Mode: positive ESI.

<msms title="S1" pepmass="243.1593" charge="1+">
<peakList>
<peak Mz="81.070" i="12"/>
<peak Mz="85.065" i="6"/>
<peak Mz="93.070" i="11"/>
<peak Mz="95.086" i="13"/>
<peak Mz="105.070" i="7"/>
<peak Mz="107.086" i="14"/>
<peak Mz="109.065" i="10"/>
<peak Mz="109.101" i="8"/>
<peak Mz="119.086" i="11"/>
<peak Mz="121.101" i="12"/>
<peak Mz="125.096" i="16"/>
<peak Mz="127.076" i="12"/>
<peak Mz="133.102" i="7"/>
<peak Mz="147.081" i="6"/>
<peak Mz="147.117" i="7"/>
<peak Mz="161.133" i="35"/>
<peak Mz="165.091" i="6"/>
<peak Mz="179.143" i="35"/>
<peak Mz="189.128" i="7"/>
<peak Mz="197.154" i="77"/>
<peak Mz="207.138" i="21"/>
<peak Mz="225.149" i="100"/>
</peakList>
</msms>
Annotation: Not annotated. tR 6.8 min.

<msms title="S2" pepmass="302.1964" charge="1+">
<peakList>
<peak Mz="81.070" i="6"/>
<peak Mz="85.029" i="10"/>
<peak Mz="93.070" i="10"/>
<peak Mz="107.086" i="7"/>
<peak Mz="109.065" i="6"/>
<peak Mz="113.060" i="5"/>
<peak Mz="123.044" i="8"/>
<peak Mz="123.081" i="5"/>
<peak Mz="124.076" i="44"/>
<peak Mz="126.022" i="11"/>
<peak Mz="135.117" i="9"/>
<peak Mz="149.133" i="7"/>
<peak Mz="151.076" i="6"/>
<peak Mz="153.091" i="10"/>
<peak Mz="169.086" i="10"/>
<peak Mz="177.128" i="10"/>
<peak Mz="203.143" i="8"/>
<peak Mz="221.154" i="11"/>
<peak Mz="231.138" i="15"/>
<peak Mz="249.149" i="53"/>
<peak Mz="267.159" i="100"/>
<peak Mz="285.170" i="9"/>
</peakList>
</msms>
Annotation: Ion formula C15H28NO5+; adduct and structure open. tR 6.8 min.
Annotated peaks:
- 285.170: C15H25O5+
- 267.159: C15H23O4+
- 249.149: C15H21O3+
- 231.138: C15H19O2+
- 221.154: C14H21O2+
- 203.143: C14H19O+
- 177.128: C12H17O+
- 169.086: C9H13O3+
- 153.091: C9H13O2+
- 151.076: C9H11O2+
- 149.133: C11H17+
- 135.117: C10H15+
- 123.081: C8H11O+
- 123.044: C7H7O2+
- 113.060: C6H9O2+
- 109.065: C7H9O+
- 107.086: C8H11+
- 93.070: C7H9+
- 85.029: C4H5O2+
- 81.070: C6H9+

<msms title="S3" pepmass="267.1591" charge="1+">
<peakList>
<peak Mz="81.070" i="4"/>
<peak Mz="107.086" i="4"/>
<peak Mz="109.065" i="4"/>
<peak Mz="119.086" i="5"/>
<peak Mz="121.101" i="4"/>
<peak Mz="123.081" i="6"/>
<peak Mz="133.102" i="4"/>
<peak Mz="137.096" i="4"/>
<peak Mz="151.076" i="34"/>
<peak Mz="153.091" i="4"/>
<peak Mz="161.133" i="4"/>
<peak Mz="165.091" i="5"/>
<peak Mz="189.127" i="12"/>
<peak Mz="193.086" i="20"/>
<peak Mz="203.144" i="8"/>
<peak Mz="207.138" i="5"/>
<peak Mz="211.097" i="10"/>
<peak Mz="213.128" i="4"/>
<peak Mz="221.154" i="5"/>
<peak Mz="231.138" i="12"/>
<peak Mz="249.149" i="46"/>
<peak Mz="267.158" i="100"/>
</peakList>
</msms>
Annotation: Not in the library, but it fragments like Valerenic acid (CC(=CC1CCC(C)C2CCC(C)=C12)C(=O)O) offset by +31.9898 = +O2. Likely C15H22O4, observed as [M+H]+. The scaffold is a hypothesis. Possibly an in-source product of S2. tR 6.9 min.
Annotated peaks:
- 267.158: C15H23O4+ precursor
- 249.149: C15H21O3+
- 231.138: C15H19O2+
- 221.154: C14H21O2+
- 211.097: C11H15O4+
- 193.086: C11H13O3+
- 189.127: C13H17O+
- 165.091: C10H13O2+
- 161.133: C12H17+
- 153.091: C9H13O2+
- 151.076: C9H11O2+
- 137.096: C9H13O+
- 133.102: C10H13+
- 123.081: C8H11O+
- 121.101: C9H13+
- 119.086: C9H11+
- 109.065: C7H9O+
- 107.086: C8H11+
- 81.070: C6H9+

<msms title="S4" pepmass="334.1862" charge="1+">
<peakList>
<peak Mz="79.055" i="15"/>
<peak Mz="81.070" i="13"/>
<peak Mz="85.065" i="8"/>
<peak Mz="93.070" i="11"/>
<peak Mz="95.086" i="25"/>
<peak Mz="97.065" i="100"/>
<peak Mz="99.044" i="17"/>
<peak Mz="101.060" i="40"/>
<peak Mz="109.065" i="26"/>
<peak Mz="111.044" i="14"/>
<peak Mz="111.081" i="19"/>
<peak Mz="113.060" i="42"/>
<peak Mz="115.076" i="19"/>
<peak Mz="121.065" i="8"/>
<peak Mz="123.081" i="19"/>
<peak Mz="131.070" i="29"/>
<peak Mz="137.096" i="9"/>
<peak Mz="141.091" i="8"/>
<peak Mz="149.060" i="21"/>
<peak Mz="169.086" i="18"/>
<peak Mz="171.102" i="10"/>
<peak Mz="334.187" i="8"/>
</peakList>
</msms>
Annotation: C15H28NO7+; most likely C15H24O7 as [M+NH4]+. No structure assigned. tR 6.9 min.
Annotated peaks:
- 334.187: C15H28NO7+ precursor
- 171.102: C9H15O3+
- 169.086: C9H13O3+
- 149.060: C9H9O2+
- 141.091: C8H13O2+
- 137.096: C9H13O+
- 131.070: C6H11O3+
- 123.081: C8H11O+
- 121.065: C8H9O+
- 115.076: C6H11O2+
- 113.060: C6H9O2+
- 111.081: C7H11O+
- 111.044: C6H7O2+
- 109.065: C7H9O+
- 101.060: C5H9O2+
- 99.044: C5H7O2+
- 97.065: C6H9O+
- 95.086: C7H11+
- 93.070: C7H9+
- 85.065: C5H9O+
- 81.070: C6H9+
- 79.055: C6H7+
Candidates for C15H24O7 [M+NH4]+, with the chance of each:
- CC1(C)OCC(C2OC(C)(C)OC2C2OC(C)(C)OC2=O)O1: 0.11
- none of these: 0.89

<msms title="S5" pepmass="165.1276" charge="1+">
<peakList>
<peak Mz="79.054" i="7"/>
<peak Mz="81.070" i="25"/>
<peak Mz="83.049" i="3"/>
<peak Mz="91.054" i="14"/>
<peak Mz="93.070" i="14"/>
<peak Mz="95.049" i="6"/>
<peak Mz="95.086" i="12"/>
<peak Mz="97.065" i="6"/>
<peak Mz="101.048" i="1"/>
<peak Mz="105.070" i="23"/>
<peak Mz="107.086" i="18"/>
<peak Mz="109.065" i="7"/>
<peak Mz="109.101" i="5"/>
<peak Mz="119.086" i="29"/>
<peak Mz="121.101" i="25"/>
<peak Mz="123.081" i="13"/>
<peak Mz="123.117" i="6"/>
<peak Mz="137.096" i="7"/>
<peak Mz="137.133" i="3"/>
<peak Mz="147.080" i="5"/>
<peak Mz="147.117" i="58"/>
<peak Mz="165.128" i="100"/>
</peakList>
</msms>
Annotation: Ion formula C11H17O+; adduct and structure open. Class: Organooxygen compounds. tR 6.9 min.
Annotated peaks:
- 165.128: C11H17O+ precursor
- 147.117: C11H15+
- 137.133: C10H17+
- 137.096: C9H13O+
- 123.117: C9H15+
- 123.081: C8H11O+
- 121.101: C9H13+
- 119.086: C9H11+
- 109.101: C8H13+
- 109.065: C7H9O+
- 107.086: C8H11+
- 105.070: C8H9+
- 97.065: C6H9O+
- 95.086: C7H11+
- 95.049: C6H7O+
- 93.070: C7H9+
- 91.054: C7H7+
- 83.049: C5H7O+
- 81.070: C6H9+
- 79.054: C6H7+

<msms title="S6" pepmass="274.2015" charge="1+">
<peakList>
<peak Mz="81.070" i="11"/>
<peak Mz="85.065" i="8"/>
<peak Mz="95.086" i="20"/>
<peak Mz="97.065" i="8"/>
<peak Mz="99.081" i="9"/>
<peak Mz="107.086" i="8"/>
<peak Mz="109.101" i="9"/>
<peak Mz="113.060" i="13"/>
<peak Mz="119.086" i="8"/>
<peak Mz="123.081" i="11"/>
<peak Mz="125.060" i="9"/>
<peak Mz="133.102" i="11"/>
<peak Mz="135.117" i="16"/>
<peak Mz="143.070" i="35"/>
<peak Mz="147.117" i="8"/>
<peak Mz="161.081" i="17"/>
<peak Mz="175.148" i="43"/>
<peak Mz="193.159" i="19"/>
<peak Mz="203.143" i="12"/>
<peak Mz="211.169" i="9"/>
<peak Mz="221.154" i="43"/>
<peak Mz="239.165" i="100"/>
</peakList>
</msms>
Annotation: Ion formula C14H28NO4+; adduct and structure open. tR 6.9 min.
Annotated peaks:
- 239.165: C14H23O3+
- 221.154: C14H21O2+
- 211.169: C13H23O2+
- 203.143: C14H19O+
- 193.159: C13H21O+
- 175.148: C13H19+
- 161.081: C7H13O4+
- 147.117: C11H15+
- 143.070: C7H11O3+
- 135.117: C10H15+
- 133.102: C10H13+
- 125.060: C7H9O2+
- 123.081: C8H11O+
- 119.086: C9H11+
- 113.060: C6H9O2+
- 109.101: C8H13+
- 107.086: C8H11+
- 99.081: C6H11O+
- 97.065: C6H9O+
- 95.086: C7H11+
- 85.065: C5H9O+
- 81.070: C6H9+

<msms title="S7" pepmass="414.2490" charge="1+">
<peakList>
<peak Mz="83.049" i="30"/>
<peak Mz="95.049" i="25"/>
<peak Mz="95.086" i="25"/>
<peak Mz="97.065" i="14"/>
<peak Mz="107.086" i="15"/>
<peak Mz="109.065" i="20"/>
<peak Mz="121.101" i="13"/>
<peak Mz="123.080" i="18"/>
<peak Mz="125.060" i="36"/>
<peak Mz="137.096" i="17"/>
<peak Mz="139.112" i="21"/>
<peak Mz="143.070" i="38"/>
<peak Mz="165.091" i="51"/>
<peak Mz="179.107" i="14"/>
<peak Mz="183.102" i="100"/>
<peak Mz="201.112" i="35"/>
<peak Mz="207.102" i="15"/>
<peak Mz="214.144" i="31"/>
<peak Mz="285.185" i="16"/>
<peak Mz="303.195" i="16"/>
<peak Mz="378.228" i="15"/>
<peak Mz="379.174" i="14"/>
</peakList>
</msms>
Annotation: Ion formula C21H36NO7+; adduct and structure open. tR 6.9 min.
Annotated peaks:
- 378.228: C21H32NO5+
- 303.195: C19H27O3+
- 285.185: C19H25O2+
- 214.144: C11H20NO3+
- 207.102: C12H15O3+
- 201.112: C10H17O4+
- 183.102: C10H15O3+
- 179.107: C11H15O2+
- 165.091: C10H13O2+
- 143.070: C7H11O3+
- 139.112: C9H15O+
- 137.096: C9H13O+
- 125.060: C7H9O2+
- 123.080: C8H11O+
- 121.101: C9H13+
- 109.065: C7H9O+
- 107.086: C8H11+
- 97.065: C6H9O+
- 95.086: C7H11+
- 95.049: C6H7O+
- 83.049: C5H7O+

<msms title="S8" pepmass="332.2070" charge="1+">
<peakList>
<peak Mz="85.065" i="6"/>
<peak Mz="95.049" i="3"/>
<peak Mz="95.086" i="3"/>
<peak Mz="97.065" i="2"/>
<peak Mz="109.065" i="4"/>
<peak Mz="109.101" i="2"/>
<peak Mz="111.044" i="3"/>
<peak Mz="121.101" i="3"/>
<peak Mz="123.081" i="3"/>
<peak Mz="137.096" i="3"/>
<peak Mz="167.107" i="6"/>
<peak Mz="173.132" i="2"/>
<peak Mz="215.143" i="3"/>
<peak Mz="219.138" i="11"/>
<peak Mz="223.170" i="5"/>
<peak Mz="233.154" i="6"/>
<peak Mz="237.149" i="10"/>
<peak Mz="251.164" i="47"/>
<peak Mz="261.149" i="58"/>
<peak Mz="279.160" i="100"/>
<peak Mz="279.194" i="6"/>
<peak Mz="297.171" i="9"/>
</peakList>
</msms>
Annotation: C16H30NO6+; most likely C16H26O6 as [M+NH4]+. No structure assigned. tR 7.0 min.
Annotated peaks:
- 297.171: C16H25O5+
- 279.160: C16H23O4+
- 261.149: C16H21O3+
- 251.164: C15H23O3+
- 237.149: C14H21O3+
- 233.154: C15H21O2+
- 223.170: C14H23O2+
- 219.138: C14H19O2+
- 167.107: C10H15O2+
- 85.065: C5H9O+

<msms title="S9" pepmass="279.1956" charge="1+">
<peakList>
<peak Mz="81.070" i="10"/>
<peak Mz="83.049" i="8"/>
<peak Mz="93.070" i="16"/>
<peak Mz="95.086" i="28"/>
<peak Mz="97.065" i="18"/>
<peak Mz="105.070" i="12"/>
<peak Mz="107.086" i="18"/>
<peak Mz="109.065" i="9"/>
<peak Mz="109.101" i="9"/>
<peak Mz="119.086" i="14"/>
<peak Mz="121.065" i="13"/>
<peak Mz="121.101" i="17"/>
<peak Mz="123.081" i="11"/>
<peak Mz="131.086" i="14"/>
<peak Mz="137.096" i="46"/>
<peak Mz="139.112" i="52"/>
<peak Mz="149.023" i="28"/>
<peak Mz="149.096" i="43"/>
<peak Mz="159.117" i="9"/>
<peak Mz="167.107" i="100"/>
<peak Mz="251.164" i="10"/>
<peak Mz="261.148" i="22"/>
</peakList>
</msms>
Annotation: Ion formula C17H27O3+; adduct and structure open. tR 7.0 min.
Annotated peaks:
- 251.164: C15H23O3+
- 167.107: C10H15O2+
- 159.117: C12H15+
- 149.096: C10H13O+
- 139.112: C9H15O+
- 137.096: C9H13O+
- 131.086: C10H11+
- 123.081: C8H11O+
- 121.101: C9H13+
- 121.065: C8H9O+
- 119.086: C9H11+
- 109.101: C8H13+
- 109.065: C7H9O+
- 107.086: C8H11+
- 105.070: C8H9+
- 97.065: C6H9O+
- 95.086: C7H11+
- 93.070: C7H9+
- 83.049: C5H7O+
- 81.070: C6H9+

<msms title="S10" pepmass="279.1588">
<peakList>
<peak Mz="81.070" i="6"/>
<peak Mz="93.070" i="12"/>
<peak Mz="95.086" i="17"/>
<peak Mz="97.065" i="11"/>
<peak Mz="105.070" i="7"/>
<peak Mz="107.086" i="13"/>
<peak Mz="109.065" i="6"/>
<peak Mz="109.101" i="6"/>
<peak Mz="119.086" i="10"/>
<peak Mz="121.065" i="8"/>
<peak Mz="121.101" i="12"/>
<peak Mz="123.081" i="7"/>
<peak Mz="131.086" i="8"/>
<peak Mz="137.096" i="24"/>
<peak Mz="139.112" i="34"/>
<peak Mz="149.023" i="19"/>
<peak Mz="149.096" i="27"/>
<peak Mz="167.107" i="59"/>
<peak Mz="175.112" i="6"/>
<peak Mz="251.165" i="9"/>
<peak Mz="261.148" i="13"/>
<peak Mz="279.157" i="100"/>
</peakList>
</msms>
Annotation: No annotation. tR 7.0 min.

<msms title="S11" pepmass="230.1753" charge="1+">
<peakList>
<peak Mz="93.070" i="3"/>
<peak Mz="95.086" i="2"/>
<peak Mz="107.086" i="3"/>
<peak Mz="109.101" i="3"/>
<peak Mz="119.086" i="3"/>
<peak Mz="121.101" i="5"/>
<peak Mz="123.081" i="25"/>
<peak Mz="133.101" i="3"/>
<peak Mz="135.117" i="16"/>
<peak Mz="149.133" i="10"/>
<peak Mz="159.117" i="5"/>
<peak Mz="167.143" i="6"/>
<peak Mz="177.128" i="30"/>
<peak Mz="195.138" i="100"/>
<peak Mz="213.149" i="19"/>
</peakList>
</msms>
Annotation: C12H24NO3+; most likely C12H20O3 as [M+NH4]+. No structure assigned. tR 7.0 min.
Annotated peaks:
- 213.149: C12H21O3+
- 195.138: C12H19O2+
- 177.128: C12H17O+
- 167.143: C11H19O+
- 159.117: C12H15+
- 149.133: C11H17+
- 135.117: C10H15+
- 123.081: C8H11O+
- 121.101: C9H13+

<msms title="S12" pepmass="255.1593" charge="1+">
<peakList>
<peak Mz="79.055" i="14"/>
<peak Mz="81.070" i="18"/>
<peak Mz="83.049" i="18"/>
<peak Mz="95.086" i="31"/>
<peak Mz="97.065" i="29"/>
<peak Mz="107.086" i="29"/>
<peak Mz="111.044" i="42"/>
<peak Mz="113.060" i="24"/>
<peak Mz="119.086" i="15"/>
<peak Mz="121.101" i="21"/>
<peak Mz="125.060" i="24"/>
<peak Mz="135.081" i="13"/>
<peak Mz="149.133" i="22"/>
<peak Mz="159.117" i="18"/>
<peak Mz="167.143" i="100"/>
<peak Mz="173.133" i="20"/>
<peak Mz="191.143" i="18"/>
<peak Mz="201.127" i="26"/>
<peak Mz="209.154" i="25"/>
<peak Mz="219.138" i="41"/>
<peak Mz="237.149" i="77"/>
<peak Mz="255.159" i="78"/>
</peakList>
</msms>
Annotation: Ion formula C14H23O4+; adduct and structure open. tR 7.0 min.
Annotated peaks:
- 255.159: C14H23O4+ precursor
- 237.149: C14H21O3+
- 219.138: C14H19O2+
- 209.154: C13H21O2+
- 201.127: C14H17O+
- 191.143: C13H19O+
- 173.133: C13H17+
- 167.143: C11H19O+
- 159.117: C12H15+
- 149.133: C11H17+
- 135.081: C9H11O+
- 125.060: C7H9O2+
- 121.101: C9H13+
- 119.086: C9H11+
- 113.060: C6H9O2+
- 111.044: C6H7O2+
- 107.086: C8H11+
- 97.065: C6H9O+
- 95.086: C7H11+
- 83.049: C5H7O+
- 81.070: C6H9+
- 79.055: C6H7+

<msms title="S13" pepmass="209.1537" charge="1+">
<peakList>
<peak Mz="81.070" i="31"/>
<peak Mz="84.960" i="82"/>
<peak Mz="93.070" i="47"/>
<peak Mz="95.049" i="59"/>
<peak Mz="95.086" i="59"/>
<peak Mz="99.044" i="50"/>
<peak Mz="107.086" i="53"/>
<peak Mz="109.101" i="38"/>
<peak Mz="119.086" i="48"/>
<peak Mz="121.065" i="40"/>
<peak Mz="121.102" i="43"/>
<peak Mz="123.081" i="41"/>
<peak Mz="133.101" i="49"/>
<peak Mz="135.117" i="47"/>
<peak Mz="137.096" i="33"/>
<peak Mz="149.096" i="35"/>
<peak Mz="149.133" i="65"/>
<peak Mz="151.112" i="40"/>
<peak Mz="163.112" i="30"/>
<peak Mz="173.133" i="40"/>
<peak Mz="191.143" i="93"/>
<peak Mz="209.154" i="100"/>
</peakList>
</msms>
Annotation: Ion formula C13H21O2+; adduct and structure open. Co-elutes with S12, which gives this ion as a fragment: possibly formed in the source. tR 7.0 min.
Annotated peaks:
- 209.154: C13H21O2+ precursor
- 191.143: C13H19O+
- 173.133: C13H17+
- 163.112: C11H15O+
- 151.112: C10H15O+
- 149.133: C11H17+
- 149.096: C10H13O+
- 137.096: C9H13O+
- 135.117: C10H15+
- 133.101: C10H13+
- 123.081: C8H11O+
- 121.102: C9H13+
- 121.065: C8H9O+
- 119.086: C9H11+
- 109.101: C8H13+
- 107.086: C8H11+
- 99.044: C5H7O2+
- 95.086: C7H11+
- 95.049: C6H7O+
- 93.070: C7H9+
- 81.070: C6H9+

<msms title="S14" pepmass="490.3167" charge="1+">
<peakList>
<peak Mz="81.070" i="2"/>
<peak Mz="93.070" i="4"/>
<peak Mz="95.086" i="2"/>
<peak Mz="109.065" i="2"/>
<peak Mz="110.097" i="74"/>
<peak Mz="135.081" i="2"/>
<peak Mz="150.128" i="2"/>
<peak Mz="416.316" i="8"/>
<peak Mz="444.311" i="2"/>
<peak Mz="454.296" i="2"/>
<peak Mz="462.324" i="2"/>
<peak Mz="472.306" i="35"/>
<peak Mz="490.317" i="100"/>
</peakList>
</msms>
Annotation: Ion formula C28H44NO6+; adduct and structure open. tR 7.0 min.
Annotated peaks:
- 490.317: C28H44NO6+ precursor
- 472.306: C28H42NO5+
- 416.316: C26H42NO3+
- 110.097: C7H12N+
- 93.070: C7H9+

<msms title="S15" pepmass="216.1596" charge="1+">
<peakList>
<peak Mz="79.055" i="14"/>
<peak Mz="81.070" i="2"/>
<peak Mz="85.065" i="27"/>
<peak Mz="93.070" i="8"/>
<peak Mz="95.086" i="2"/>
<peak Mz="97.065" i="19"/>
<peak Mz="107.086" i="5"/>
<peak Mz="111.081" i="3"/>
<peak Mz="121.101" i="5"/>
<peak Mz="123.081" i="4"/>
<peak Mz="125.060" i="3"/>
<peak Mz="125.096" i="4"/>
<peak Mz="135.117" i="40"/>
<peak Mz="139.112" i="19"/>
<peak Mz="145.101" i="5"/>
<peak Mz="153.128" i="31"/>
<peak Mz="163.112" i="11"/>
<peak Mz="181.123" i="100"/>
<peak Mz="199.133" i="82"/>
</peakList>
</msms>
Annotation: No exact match. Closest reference: gamma-Octanolactone, CCCCC1CCC(=O)O1 ([M+NH4]+ 160.1332), shifted by +56.0262 (+C3H4O). That gives C11H18O3 ([M+NH4]+). The link is tentative. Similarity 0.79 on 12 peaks. tR 7.0 min.
Annotated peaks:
- 199.133: C11H19O3+
- 181.123: C11H17O2+
- 163.112: C11H15O+
- 153.128: C10H17O+
- 139.112: C9H15O+
- 125.096: C8H13O+
- 123.081: C8H11O+
- 111.081: C7H11O+
- 107.086: C8H11+
- 85.065: C5H9O+
- 81.070: C6H9+
- 79.055: C6H7+

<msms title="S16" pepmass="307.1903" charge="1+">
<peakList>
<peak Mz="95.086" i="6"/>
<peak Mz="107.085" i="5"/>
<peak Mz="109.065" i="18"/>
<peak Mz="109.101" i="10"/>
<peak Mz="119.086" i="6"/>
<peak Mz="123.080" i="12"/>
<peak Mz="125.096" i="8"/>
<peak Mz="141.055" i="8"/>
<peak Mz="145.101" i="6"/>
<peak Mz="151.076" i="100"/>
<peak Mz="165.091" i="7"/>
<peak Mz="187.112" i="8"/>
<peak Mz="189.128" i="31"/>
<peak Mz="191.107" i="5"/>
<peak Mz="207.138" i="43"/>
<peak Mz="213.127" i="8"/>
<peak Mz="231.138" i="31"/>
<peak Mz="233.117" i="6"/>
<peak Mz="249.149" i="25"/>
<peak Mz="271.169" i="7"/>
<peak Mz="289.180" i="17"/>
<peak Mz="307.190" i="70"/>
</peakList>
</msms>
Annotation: Ion formula C18H27O4+; adduct and structure open. tR 7.0 min.
Annotated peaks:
- 307.190: C18H27O4+ precursor
- 289.180: C18H25O3+
- 271.169: C18H23O2+
- 249.149: C15H21O3+
- 233.117: C14H17O3+
- 231.138: C15H19O2+
- 213.127: C15H17O+
- 207.138: C13H19O2+
- 191.107: C12H15O2+
- 189.128: C13H17O+
- 187.112: C13H15O+
- 165.091: C10H13O2+
- 151.076: C9H11O2+
- 145.101: C11H13+
- 141.055: C7H9O3+
- 125.096: C8H13O+
- 123.080: C8H11O+
- 119.086: C9H11+
- 109.101: C8H13+
- 109.065: C7H9O+
- 107.085: C8H11+
- 95.086: C7H11+

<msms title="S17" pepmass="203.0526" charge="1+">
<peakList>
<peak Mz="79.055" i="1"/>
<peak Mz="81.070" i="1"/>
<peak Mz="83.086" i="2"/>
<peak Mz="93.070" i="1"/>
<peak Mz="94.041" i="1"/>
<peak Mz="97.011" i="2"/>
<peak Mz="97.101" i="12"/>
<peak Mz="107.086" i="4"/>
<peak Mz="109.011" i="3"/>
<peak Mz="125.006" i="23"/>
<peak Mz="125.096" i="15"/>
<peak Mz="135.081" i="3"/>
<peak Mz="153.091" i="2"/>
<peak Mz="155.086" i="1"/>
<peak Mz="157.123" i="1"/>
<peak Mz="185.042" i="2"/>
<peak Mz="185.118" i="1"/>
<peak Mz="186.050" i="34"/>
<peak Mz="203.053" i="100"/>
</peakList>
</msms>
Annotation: C12H11OS+; most likely C12H10OS as [M+H]+. No structure assigned. Class: Benzene and substituted derivatives. tR 7.1 min.
Annotated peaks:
- 203.053: C12H11OS+ precursor
- 186.050: C12H10S+•
- 185.042: C12H9S+
- 125.006: C6H5OS+
- 109.011: C6H5S+
- 97.011: C5H5S+
Candidates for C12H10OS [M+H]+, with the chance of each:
- Diphenylsulfoxide, [O-][S+](c1ccccc1)c1ccccc1: 0.39
- none of these: 0.61

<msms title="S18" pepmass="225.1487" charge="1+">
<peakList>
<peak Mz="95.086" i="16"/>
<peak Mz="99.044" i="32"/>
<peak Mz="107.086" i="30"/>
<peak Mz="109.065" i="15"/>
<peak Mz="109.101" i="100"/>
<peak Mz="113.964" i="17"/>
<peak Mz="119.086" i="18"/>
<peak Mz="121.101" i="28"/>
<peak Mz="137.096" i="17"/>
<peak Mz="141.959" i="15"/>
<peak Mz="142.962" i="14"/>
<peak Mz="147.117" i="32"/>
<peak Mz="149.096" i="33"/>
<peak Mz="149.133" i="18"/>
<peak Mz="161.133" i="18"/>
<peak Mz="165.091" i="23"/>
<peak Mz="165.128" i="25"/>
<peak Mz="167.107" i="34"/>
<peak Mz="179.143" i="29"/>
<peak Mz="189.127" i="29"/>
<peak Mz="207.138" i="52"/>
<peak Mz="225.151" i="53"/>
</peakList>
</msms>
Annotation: Not annotated. tR 7.1 min.

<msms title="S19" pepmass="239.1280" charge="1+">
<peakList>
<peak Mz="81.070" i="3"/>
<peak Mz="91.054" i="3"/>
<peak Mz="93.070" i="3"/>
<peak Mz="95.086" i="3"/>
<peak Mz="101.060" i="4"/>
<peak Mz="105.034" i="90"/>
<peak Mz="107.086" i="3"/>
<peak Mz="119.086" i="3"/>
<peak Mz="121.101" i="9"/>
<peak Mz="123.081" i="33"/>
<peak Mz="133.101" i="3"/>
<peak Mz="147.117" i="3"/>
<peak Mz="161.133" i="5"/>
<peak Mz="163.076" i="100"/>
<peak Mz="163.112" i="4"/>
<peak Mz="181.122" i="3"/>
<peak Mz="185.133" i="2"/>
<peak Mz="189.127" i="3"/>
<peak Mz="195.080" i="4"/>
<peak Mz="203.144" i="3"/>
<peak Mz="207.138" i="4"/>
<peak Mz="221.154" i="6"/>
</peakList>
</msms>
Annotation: C13H19O4+; most likely C13H18O4 as [M+H]+. No structure assigned. tR 7.1 min.
Annotated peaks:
- 163.112: C11H15O+
- 163.076: C10H11O2+
- 161.133: C12H17+
- 123.081: C8H11O+
- 121.101: C9H13+
- 105.034: C7H5O+

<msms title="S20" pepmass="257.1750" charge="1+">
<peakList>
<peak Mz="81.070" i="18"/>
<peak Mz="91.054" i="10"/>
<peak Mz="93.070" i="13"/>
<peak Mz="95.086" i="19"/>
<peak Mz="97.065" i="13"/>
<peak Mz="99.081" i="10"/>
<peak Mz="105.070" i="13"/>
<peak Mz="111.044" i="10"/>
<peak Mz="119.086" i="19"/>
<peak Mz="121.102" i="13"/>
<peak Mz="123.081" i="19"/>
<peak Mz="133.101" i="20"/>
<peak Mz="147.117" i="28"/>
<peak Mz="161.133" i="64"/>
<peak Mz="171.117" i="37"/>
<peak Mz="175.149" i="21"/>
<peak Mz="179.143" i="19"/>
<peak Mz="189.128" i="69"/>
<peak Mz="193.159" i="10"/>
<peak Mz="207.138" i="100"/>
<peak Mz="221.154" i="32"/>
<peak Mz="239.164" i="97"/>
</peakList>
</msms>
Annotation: Ion formula C14H25O4+; adduct and structure open. tR 7.2 min.
Annotated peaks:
- 239.164: C14H23O3+
- 221.154: C14H21O2+
- 207.138: C13H19O2+
- 193.159: C13H21O+
- 189.128: C13H17O+
- 179.143: C12H19O+
- 175.149: C13H19+
- 171.117: C13H15+
- 161.133: C12H17+
- 147.117: C11H15+
- 133.101: C10H13+
- 123.081: C8H11O+
- 121.102: C9H13+
- 119.086: C9H11+
- 111.044: C6H7O2+
- 105.070: C8H9+
- 99.081: C6H11O+
- 97.065: C6H9O+
- 95.086: C7H11+
- 93.070: C7H9+
- 91.054: C7H7+
- 81.070: C6H9+

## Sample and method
Source given for the study: environmental samples
Mass spectrometer: Q Exactive
Material: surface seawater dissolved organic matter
Extract: solid phase extraction (PPL)
Setting: pier surface seawater
Study: DOM Inter-Lab LC-MS/MS study - SIO DOM sample
Tags: DOM, LC-MS/MS, Inter-Lab comparison
